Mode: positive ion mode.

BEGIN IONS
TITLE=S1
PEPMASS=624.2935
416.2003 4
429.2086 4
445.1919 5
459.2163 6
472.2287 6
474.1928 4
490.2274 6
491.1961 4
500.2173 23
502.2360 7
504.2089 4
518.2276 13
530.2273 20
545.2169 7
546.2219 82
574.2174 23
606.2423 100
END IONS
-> Not annotated. Elutes at 14.3 min.

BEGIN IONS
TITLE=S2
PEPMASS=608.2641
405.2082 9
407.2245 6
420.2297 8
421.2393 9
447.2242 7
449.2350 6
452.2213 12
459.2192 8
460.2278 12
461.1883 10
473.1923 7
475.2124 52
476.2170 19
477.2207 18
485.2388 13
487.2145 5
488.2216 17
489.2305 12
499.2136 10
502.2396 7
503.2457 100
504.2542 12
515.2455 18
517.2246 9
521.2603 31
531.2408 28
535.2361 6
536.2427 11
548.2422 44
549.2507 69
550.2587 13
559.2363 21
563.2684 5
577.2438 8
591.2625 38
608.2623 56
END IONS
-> No confident match or formula. Elutes at 14.4 min.

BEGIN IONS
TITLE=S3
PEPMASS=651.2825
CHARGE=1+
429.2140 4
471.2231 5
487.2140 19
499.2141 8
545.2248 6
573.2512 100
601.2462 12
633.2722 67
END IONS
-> C37H39N4O7+; most likely C37H38N4O7 as [M+H]+. No structure assigned. Class: Tetrapyrroles and derivatives. (p = 0.98). Elutes at 14.5 min.

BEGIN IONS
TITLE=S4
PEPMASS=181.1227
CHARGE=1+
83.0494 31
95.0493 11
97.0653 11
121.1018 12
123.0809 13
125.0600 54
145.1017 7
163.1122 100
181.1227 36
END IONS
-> Assigned ions: 163.1122 C11H15O+, 125.0600 C7H9O2+, 83.0494 C5H7O+. C11H17O2+; most likely C11H16O2 as [M+H]+. No structure assigned. (p = 0.95). Elutes at 14.6 min.
Structure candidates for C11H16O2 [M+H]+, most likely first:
  3-methyl-1-(7-oxabicyclo[2.2.1]heptan-2-yl)but-2-en-1-one, CC(C)=CC(=O)C1CC2CCC1O2: 10%
  2,2-dimethyl-5,6,7,8-tetrahydro-3H-chromen-4-one, CC1(C)CC(=O)C2=C(CCCC2)O1: 6%
  CC(C)=CC(=O)CC1CCCC1=O (in silico): 3%
  something else: 81%

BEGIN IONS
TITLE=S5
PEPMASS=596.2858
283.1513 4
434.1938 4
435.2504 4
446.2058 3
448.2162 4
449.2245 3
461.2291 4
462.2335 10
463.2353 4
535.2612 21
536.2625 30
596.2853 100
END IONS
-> Not annotated. Elutes at 14.8 min.

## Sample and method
Source given for the study: Solanum lycopersicum
Acquired on: Q Exactive
Study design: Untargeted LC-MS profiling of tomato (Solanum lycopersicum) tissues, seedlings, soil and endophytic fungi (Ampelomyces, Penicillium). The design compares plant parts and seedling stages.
Sample: method: Scherzo column, positive ESI, Q Exactive; extract: methanol-water (1:1)
Data set: Tomato Endophyte Positive Mode
